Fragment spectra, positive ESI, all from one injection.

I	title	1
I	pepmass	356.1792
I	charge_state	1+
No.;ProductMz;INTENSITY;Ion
1;70.0654;30;C4H8N+
2;255.1319;91;C10H20N2NaO4+ (loss of C4H7NO2)
3;268.1264;31;C10H19N3NaO4+ (loss of C4H8O2)
4;294.1435;67;
5;312.1178;39;
6;312.1526;446;C12H23N3NaO5+ (loss of C2H4O)
7;329.2238;27;
8;338.1692;55;C14H25N3NaO5+ (loss of H2O)
9;354.3328;33;
10;356.1798;999;C14H27N3NaO6+ precursor
$$$$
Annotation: Likely formula C14H27N3O6 ([M+Na]+, ion C14H27N3NaO6+). It comes off at 36 s.

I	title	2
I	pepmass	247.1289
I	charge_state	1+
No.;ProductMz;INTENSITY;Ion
1;86.0965;999;C5H12N+ (loss of C5H7NO5)
2;88.0393;601;C3H6NO2+ (loss of C7H13NO3)
3;124.0870;210;
4;132.1019;837;C6H14NO2+ (loss of C4H5NO3)
5;141.1022;351;C7H13N2O+ (loss of C3H6O4)
6;166.0863;292;C9H12NO2+ (loss of CH7NO3)
7;183.1127;133;C9H15N2O2+ (loss of CH2O2 + H2O)
8;187.1077;265;C8H15N2O3+ (loss of C2H4O2)
9;201.1233;569;C9H17N2O3+ (loss of CH2O2)
10;212.0924;225;C10H14NO4+ (loss of H2O + NH3)
$$$$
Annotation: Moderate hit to aspartylleucine, CC(C)CC(NC(=O)C(N)CC(=O)O)C(=O)O; C10H18N2O5 as [M+H]+. The formula is firmer than the structure. It comes off at 37 s.

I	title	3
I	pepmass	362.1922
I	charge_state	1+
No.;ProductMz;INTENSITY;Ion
1;72.0811;223;C4H10N+
2;74.0601;95;C3H8NO+
3;84.0445;151;C4H6NO+
4;86.0965;157;C5H12N+
5;101.0710;129;C4H9N2O+
6;102.0549;78;C4H8NO2+
7;144.0652;382;C6H10NO3+
8;162.0762;569;C6H12NO4+
9;173.1283;999;C8H17N2O2+ (loss of C7H11NO5)
10;201.1237;232;C9H17N2O3+ (loss of C6H11NO4)
$$$$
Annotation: Likely formula C15H27N3O7 ([M+H]+, ion C15H28N3O7+). It comes off at 41 s.

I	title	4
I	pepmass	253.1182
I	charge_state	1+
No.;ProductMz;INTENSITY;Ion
1;60.0449;515;C2H6NO+ (loss of C10H11NO3)
2;87.0551;43;C3H7N2O+ (loss of C9H10O3)
3;120.0808;810;C8H10N+ (loss of C4H7NO4)
4;135.9345;34;
5;156.0766;62;
6;166.0863;999;C9H12NO2+ (loss of C3H5NO2)
7;207.1124;217;C11H15N2O2+ (loss of CH2O2)
8;235.1085;57;C12H15N2O3+ (loss of H2O)
9;250.0813;35;
10;253.1185;122;C12H17N2O4+ precursor
$$$$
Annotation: [M+H]+ of C12H16N2O4: Ser-phe, NC(CO)C(=O)NC(Cc1ccccc1)C(=O)O, or an isomer much like it. It comes off at 43 s.
Ranked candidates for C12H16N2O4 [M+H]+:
  93% Ser-phe, NC(CO)C(=O)NC(Cc1ccccc1)C(=O)O
  7% none of these

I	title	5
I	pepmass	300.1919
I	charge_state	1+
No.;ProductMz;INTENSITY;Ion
1;70.0655;908;C4H8N+
2;72.0810;178;C4H10N+
3;98.0602;39;
4;116.0704;36;
5;126.0002;29;
6;169.1338;160;C9H17N2O+ (loss of C5H9NO3)
7;187.1077;216;C8H15N2O3+ (loss of C6H11NO)
8;197.1282;98;C10H17N2O2+ (loss of C4H9NO2)
9;201.1234;999;C9H17N2O3+ (loss of C5H9NO)
10;300.1913;113;C14H26N3O4+ precursor
$$$$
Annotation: Likely formula C14H25N3O4 ([M+H]+, ion C14H26N3O4+). It comes off at 48 s.

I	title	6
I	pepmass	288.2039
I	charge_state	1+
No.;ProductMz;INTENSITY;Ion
1;70.0655;70;C4H8N+
2;72.0810;436;C4H10N+
3;130.0864;185;C6H12NO2+ (loss of C6H14N4O)
4;142.0974;245;C6H12N3O+ (loss of C6H14N2O2)
5;171.1489;55;C9H19N2O+ (loss of C3H7N3O2)
6;172.1079;316;C7H14N3O2+ (loss of C5H12N2O)
7;189.1225;56;C8H17N2O3+ (loss of C4H9N3)
8;229.1552;127;C11H21N2O3+ (loss of CH5N3)
9;271.1752;64;
10;288.2032;999;C12H26N5O3+ precursor
$$$$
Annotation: Likely formula C12H25N5O3 ([M+H]+, ion C12H26N5O3+). It comes off at 54 s.

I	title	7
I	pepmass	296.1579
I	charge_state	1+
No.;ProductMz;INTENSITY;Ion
1;80.0657;24;
2;86.0966;115;C5H12N+
3;87.0999;37;
4;119.0103;29;C5H4NaO2+ (loss of C7H19N3O2)
5;164.0942;57;C9H12N2O+•
6;296.1583;999;C12H23N3NaO4+ precursor
$$$$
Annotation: Likely formula C12H23N3O4 ([M+Na]+, ion C12H23N3NaO4+). This ion alone may not settle the call. It comes off at 57 s.

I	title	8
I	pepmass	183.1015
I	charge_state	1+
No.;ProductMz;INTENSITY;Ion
1;71.0495;195;C4H7O+ (loss of C6H8O2)
2;99.0440;999;C5H7O2+ (loss of C5H8O)
3;123.0802;254;C8H11O+ (loss of C2H4O2)
4;125.0596;215;C7H9O2+ (loss of C3H6O)
5;127.0756;202;
6;137.0959;145;C9H13O+ (loss of CH2O2)
7;141.0908;97;C8H13O2+ (loss of C2H2O)
8;155.1064;204;C9H15O2+ (loss of CO)
9;165.0908;228;C10H13O2+ (loss of H2O)
10;183.1015;467;C10H15O3+ precursor
$$$$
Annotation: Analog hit: 4-Hydroxy-6-methyl-2-pyrone | Cc1cc(O)cc(=O)o1 | [M+H]+ | delta +56.0626 | +C4H8. Likely C10H14O3, observed as [M+H]+. The formula is firmer than the structure. It comes off at 100 s.

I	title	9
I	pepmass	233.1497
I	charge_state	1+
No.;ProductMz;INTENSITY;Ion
1;60.0448;315;C2H6NO+ (loss of C8H15NO3)
2;74.0603;62;C3H8NO+ (loss of C7H13NO3)
3;84.9599;62;
4;86.0965;770;C5H12N+ (loss of C5H9NO4)
5;146.1174;999;C7H16NO2+ (loss of C3H5NO2)
6;173.0961;232;
7;173.1283;499;C8H17N2O2+ (loss of C2H4O2)
8;176.9384;62;
9;215.1066;148;
10;233.1497;60;C10H21N2O4+ precursor
$$$$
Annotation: Likely formula C10H20N2O4 ([M+H]+, ion C10H21N2O4+). It comes off at 103 s.
Ranked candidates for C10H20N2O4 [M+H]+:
  12% CCC(C)C(NC(=O)C(N)CO)C(=O)OC (in silico)
  88% none of these

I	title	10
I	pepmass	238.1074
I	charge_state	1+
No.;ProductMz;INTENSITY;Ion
1;51.0365;33;
2;70.0652;67;C4H8N+ (loss of C8H8O4)
3;82.8851;37;
4;87.0441;60;C4H7O2+ (loss of C8H9NO2)
5;91.0908;37;
6;149.9275;41;
7;152.0706;201;C8H10NO2+ (loss of C4H6O2)
8;203.0697;400;C12H11O3+ (loss of H2O + NH3)
9;220.0970;61;C12H14NO3+ (loss of H2O)
10;238.1074;999;C12H16NO4+ precursor
$$$$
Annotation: Ion formula C12H16NO4+; adduct and structure open. It comes off at 106 s.

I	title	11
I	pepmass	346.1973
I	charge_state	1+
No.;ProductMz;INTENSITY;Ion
1;86.0964;999;C5H12N+
2;102.0553;120;C4H8NO2+
3;104.0704;278;C4H10NO2+
4;157.1332;203;C8H17N2O+ (loss of C7H11NO5)
5;162.0760;224;C6H12NO4+ (loss of C9H16N2O2)
6;183.0249;90;
7;197.1287;177;C10H17N2O2+ (loss of C5H11NO4)
8;215.1028;114;C9H15N2O4+ (loss of C6H13NO2)
9;215.1380;318;C10H19N2O3+ (loss of C5H9NO3)
10;243.1333;146;C11H19N2O4+ (loss of C4H9NO2)
$$$$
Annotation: Likely formula C15H27N3O6 ([M+H]+, ion C15H28N3O6+). It comes off at 112 s.

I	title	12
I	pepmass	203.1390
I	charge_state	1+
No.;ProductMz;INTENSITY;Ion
1;70.0654;72;C4H8N+ (loss of C5H11NO3)
2;83.0857;46;C6H11+ (loss of C3H8N2O3)
3;86.0964;999;C5H12N+ (loss of C4H7NO3)
4;143.1176;467;C7H15N2O+ (loss of C2H4O2)
5;146.1175;585;C7H16NO2+ (loss of C2H3NO)
6;157.1418;63;
$$$$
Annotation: Ion formula C9H19N2O3+; adduct and structure open. Likely class: Carboxylic acids and derivatives. It comes off at 114 s.

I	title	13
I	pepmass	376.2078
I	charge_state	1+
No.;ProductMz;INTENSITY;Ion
1;74.0605;79;C3H8NO+
2;84.0444;94;C4H6NO+
3;86.0964;157;C5H12N+
4;101.0709;159;C4H9N2O+
5;142.1229;86;C8H16NO+
6;144.0654;143;C6H10NO3+
7;162.0759;387;C6H12NO4+
8;187.1440;999;C9H19N2O2+ (loss of C7H11NO5)
9;215.1393;95;C10H19N2O3+ (loss of C6H11NO4)
10;289.1483;60;
$$$$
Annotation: Likely formula C16H29N3O7 ([M+H]+, ion C16H30N3O7+). It comes off at 119 s.

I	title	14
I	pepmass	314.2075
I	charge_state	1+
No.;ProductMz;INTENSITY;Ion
1;69.0700;24;
2;70.0654;798;C4H8N+
3;84.0144;30;
4;86.0962;175;C5H12N+
5;137.1123;30;
6;183.1489;146;C10H19N2O+ (loss of C5H9NO3)
7;201.1231;999;C9H17N2O3+ (loss of C6H11NO)
8;211.1443;74;C11H19N2O2+ (loss of C4H9NO2)
9;294.1538;34;
10;314.2055;50;C15H28N3O4+ precursor
$$$$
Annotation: Likely formula C15H27N3O4 ([M+H]+, ion C15H28N3O4+). It comes off at 124 s.

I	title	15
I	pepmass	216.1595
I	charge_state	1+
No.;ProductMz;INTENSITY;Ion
1;86.0601;594;C4H8NO+ (loss of C7H14O2)
2;87.0441;320;C4H7O2+ (loss of C7H15NO)
3;95.0854;96;C7H11+ (loss of C4H11NO3)
4;98.0600;97;C5H8NO+ (loss of C6H14O2)
5;100.0757;37;
6;130.1225;161;C7H16NO+ (loss of C4H6O2)
7;157.0260;41;
8;198.1486;999;C11H20NO2+ (loss of H2O)
9;216.1591;271;C11H22NO3+ precursor
$$$$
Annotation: Likely formula C11H21NO3 ([M+H]+, ion C11H22NO3+). Likely class: Carboxylic acids and derivatives. It comes off at 126 s.

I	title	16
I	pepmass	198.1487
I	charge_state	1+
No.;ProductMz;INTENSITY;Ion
1;69.0340;43;C4H5O+ (loss of C7H15NO)
2;77.9592;40;
3;86.0600;681;C4H8NO+ (loss of C7H12O)
4;95.0854;76;C7H11+ (loss of C4H9NO2)
5;98.0601;152;C5H8NO+ (loss of C6H12O)
6;100.0756;88;C5H10NO+ (loss of C6H10O)
7;152.0421;78;
8;174.9852;104;
9;198.1485;999;C11H20NO2+ precursor
$$$$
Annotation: Ion formula C11H20NO2+; adduct and structure open. It comes off at 127 s.

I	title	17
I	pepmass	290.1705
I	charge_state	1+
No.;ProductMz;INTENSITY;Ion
1;60.0449;299;C2H6NO+
2;70.0655;65;C4H8N+
3;86.0965;979;C5H12N+
4;117.0655;137;C4H9N2O2+ (loss of C8H15NO3)
5;130.0868;67;C6H12NO2+ (loss of C6H12N2O3)
6;143.1178;335;C7H15N2O+ (loss of C5H9NO4)
7;145.0608;117;C5H9N2O3+ (loss of C7H15NO2)
8;146.1176;999;C7H16NO2+ (loss of C5H8N2O3)
9;171.1131;67;C8H15N2O2+ (loss of C4H9NO3)
10;203.1383;437;C9H19N2O3+ (loss of C3H5NO2)
$$$$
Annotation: Likely formula C12H23N3O5 ([M+H]+, ion C12H24N3O5+). It comes off at 128 s.
Ranked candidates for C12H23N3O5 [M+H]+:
  12% COC(=O)C(CC(C)C)NC(=O)CNC(=O)C(N)CO (in silico)
  88% none of these

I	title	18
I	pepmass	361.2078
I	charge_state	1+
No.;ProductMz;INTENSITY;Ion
1;60.0448;664;C2H6NO+
2;86.0963;315;C5H12N+
3;105.0658;999;C3H9N2O2+
4;146.1169;75;C7H16NO2+
5;147.9455;70;
6;164.0338;150;C8H6NO3+ (loss of C7H23N3O3)
7;181.0603;291;C8H9N2O3+ (loss of C7H20N2O3)
8;199.0714;83;C8H11N2O4+ (loss of C7H18N2O2)
9;216.0975;507;C8H14N3O4+ (loss of C7H15NO2)
10;291.1624;68;
$$$$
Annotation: Likely formula C15H28N4O6 ([M+H]+, ion C15H29N4O6+). It comes off at 129 s.

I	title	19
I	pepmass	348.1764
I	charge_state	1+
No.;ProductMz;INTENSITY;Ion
1;60.0447;116;C2H6NO+
2;86.0965;999;C5H12N+
3;115.0505;180;C4H7N2O2+
4;130.0496;136;C5H8NO3+
5;146.1176;938;C7H16NO2+
6;157.0601;121;C6H9N2O3+ (loss of C8H17NO4)
7;173.1283;76;C8H17N2O2+ (loss of C6H9NO5)
8;175.0712;286;C6H11N2O4+ (loss of C8H15NO3)
9;203.0657;130;C7H11N2O5+ (loss of C7H15NO2)
10;270.1452;117;C12H20N3O4+ (loss of C2H6O3)
$$$$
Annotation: Likely formula C14H25N3O7 ([M+H]+, ion C14H26N3O7+). It comes off at 129 s.

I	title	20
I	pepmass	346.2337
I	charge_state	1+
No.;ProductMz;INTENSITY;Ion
1;72.0810;372;C4H10N+
2;86.0965;999;C5H12N+
3;116.0706;105;C5H10NO2+
4;134.0810;343;C5H12NO3+
5;144.0653;48;C6H10NO3+
6;185.1646;605;C10H21N2O+ (loss of C6H11NO4)
7;213.1593;196;C11H21N2O2+ (loss of C5H11NO3)
8;215.1402;59;
9;229.1546;56;C11H21N2O3+ (loss of C5H11NO2)
10;328.2205;62;
$$$$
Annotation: Likely formula C16H31N3O5 ([M+H]+, ion C16H32N3O5+). It comes off at 130 s.

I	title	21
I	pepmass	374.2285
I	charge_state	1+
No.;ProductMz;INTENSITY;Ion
1;72.0810;254;C4H10N+
2;84.0444;88;C4H6NO+
3;86.0964;999;C5H12N+
4;102.0550;48;C4H8NO2+
5;144.0655;257;C6H10NO3+
6;162.0758;557;C6H12NO4+
7;185.1645;567;C10H21N2O+ (loss of C7H11NO5)
8;213.1596;130;C11H21N2O2+ (loss of C6H11NO4)
9;261.1434;123;
10;298.2252;29;
$$$$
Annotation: Likely formula C17H31N3O6 ([M+H]+, ion C17H32N3O6+). It comes off at 131 s.

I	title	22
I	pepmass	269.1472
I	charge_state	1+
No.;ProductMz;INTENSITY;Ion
1;56.9986;22;
2;71.0975;23;
3;90.8687;31;
4;110.0712;35;
5;156.0768;28;
6;168.0993;472;C7H15NNaO2+ (loss of C4H7NO2)
7;170.0930;43;
8;193.0944;45;C8H14N2NaO2+ (loss of C3H8O2)
9;225.1211;479;C9H18N2NaO3+ (loss of C2H4O)
10;269.1470;999;C11H22N2NaO4+ precursor
$$$$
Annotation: Likely formula C11H22N2O4 ([M+Na]+, ion C11H22N2NaO4+). It comes off at 132 s.
Ranked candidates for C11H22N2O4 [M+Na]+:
  9% COC(=O)C(CC(C)C)NC(=O)C(N)C(C)O (in silico)
  3% CCC(C)C(NC(=O)C(N)C(C)O)C(=O)OC (in silico)
  88% none of these

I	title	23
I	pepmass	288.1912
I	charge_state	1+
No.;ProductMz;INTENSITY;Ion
1;55.0547;57;C4H7+
2;72.0810;999;C4H10N+
3;86.0965;147;C5H12N+
4;129.1021;267;C6H13N2O+ (loss of C7H13NO3)
5;130.0862;35;
6;132.1018;359;C6H14NO2+ (loss of C7H12N2O2)
7;143.1178;42;C7H15N2O+ (loss of C6H11NO3)
8;157.0970;182;C7H13N2O2+ (loss of C6H13NO2)
9;172.1080;54;C7H14N3O2+ (loss of C6H12O2)
10;189.1231;381;C8H17N2O3+ (loss of C5H9NO)
$$$$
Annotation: Likely formula C13H25N3O4 ([M+H]+, ion C13H26N3O4+). It comes off at 133 s.
Ranked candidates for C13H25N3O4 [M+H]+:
  36% Val-Gly-Ile, CCC(C)C(NC(=O)CNC(=O)C(N)C(C)C)C(=O)O
  9% Val-Gly-Leu, CC(C)CC(NC(=O)CNC(=O)C(N)C(C)C)C(=O)O
  55% none of these

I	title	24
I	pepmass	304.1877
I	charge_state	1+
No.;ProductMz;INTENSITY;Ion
1;60.0448;134;C2H6NO+
2;86.0965;998;C5H12N+
3;113.0706;96;C5H9N2O+ (loss of C8H17NO4)
4;131.0815;625;
5;136.0614;77;
6;146.1175;999;C7H16NO2+ (loss of C6H10N2O3)
7;159.0761;195;C6H11N2O3+ (loss of C7H15NO2)
8;173.1284;112;C8H17N2O2+ (loss of C5H9NO3)
9;199.9453;74;
10;233.1500;128;C10H21N2O4+ (loss of C3H5NO)
$$$$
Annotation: Likely formula C13H25N3O5 ([M+H]+, ion C13H26N3O5+). Likely class: Polypeptides. It comes off at 134 s.

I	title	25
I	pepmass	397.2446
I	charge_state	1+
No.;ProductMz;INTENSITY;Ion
1;70.0655;446;C4H8N+
2;72.0178;38;
3;86.0965;80;C5H12N+
4;116.0705;161;C5H10NO2+
5;119.9922;39;
6;141.1012;46;C7H13N2O+
7;151.8085;44;
8;164.8926;48;
9;213.1233;999;C10H17N2O3+ (loss of C9H16N2O2)
10;225.2393;43;
$$$$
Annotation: Likely formula C19H32N4O5 ([M+H]+, ion C19H33N4O5+). It comes off at 135 s.
Ranked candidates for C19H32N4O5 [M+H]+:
  9% CC(C)CC(NC(=O)C(C)N)C(=O)N1CCCC1C(=O)N1CCCC1C(=O)O (in silico)
  7% CCC(C)C(NC(=O)C(C)N)C(=O)N1CCCC1C(=O)N1CCCC1C(=O)O (in silico)
  3% CC(C)CC(N)C(=O)NC(C)C(=O)N1CCCC1C(=O)N1CCCC1C(=O)O (in silico)
  81% none of these

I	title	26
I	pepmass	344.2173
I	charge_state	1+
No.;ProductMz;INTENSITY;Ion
1;70.0654;999;C4H8N+
2;86.0965;214;C5H12N+
3;89.0598;61;
4;134.0810;150;C5H12NO3+
5;144.0655;43;
6;183.1492;145;C10H19N2O+ (loss of C6H11NO4)
7;211.1437;96;C11H19N2O2+ (loss of C5H11NO3)
8;213.1232;81;C10H17N2O3+ (loss of C6H13NO2)
9;231.1339;883;C10H19N2O4+ (loss of C6H11NO)
10;344.2171;78;C16H30N3O5+ precursor
$$$$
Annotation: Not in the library, but it fragments like diprotin A (CCC(C)C(N)C(=O)N1CCCC1C(=O)NC(C(=O)O)C(C)CC) offset by +1.9793 = +O -CH2. So [M+H]+ of C16H29N3O5. It comes off at 136 s.

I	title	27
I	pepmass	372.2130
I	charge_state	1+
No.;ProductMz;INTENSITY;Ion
1;70.0654;999;C4H8N+
2;86.0965;208;C5H12N+
3;126.0547;32;
4;144.0654;60;C6H10NO3+
5;162.0760;209;C6H12NO4+
6;183.1488;111;C10H19N2O+ (loss of C7H11NO5)
7;211.1436;133;C11H19N2O2+ (loss of C6H11NO4)
8;259.1288;933;C11H19N2O5+ (loss of C6H11NO)
9;308.1572;64;
10;372.2110;112;C17H30N3O6+ precursor
$$$$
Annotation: Likely formula C17H29N3O6 ([M+H]+, ion C17H30N3O6+). It comes off at 136 s.

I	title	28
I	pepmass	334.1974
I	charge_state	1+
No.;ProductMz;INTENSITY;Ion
1;60.0447;146;C2H6NO+
2;70.0654;261;C4H8N+
3;74.0602;136;C3H8NO+
4;86.0965;756;C5H12N+
5;98.0599;184;C5H8NO+
6;116.0705;679;C5H10NO2+
7;143.0816;399;C6H11N2O2+ (loss of C8H17NO4)
8;146.1173;999;C7H16NO2+ (loss of C7H12N2O4)
9;161.0922;450;C6H13N2O3+ (loss of C8H15NO3)
10;189.0869;335;C7H13N2O4+ (loss of C7H15NO2)
$$$$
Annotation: Likely formula C14H27N3O6 ([M+H]+, ion C14H28N3O6+). It comes off at 137 s.

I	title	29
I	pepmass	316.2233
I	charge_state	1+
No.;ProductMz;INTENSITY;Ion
1;69.0701;25;C5H9+
2;72.0810;226;C4H10N+
3;86.0965;999;C5H12N+
4;102.0912;27;
5;104.0709;27;
6;185.1647;341;C10H21N2O+ (loss of C5H9NO3)
7;199.1804;161;C11H23N2O+ (loss of C4H7NO3)
8;203.1392;65;C9H19N2O3+ (loss of C6H11NO)
9;213.1594;89;
10;227.1754;31;
$$$$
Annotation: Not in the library, but it fragments like H-Leu-Ile-OH (CCC(C)C(NC(=O)C(N)CC(C)C)C(=O)O) offset by +71.0371 = +C3H5NO. So [M+H]+ of C15H29N3O4. The link is tentative. It comes off at 138 s.

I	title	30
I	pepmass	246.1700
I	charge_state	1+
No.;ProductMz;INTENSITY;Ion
1;86.0603;54;C4H8NO+ (loss of C8H16O3)
2;86.0964;999;C5H12N+ (loss of C7H12O4)
3;87.0440;86;C4H7O2+ (loss of C8H17NO2)
4;87.0997;678;
5;98.0600;55;C5H8NO+ (loss of C7H16O3)
6;116.0706;44;C5H10NO2+ (loss of C7H14O2)
7;128.0707;49;C6H10NO2+ (loss of C6H14O2)
8;146.0808;74;C6H12NO3+ (loss of C6H12O)
9;210.1486;51;C12H20NO2+ (loss of 2 H2O)
10;246.1696;139;C12H24NO4+ precursor
$$$$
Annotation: Ion formula C12H24NO4+; adduct and structure open. It comes off at 139 s.

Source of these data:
Source given for the study: environmental samples
MS platform: Q Exactive
Method: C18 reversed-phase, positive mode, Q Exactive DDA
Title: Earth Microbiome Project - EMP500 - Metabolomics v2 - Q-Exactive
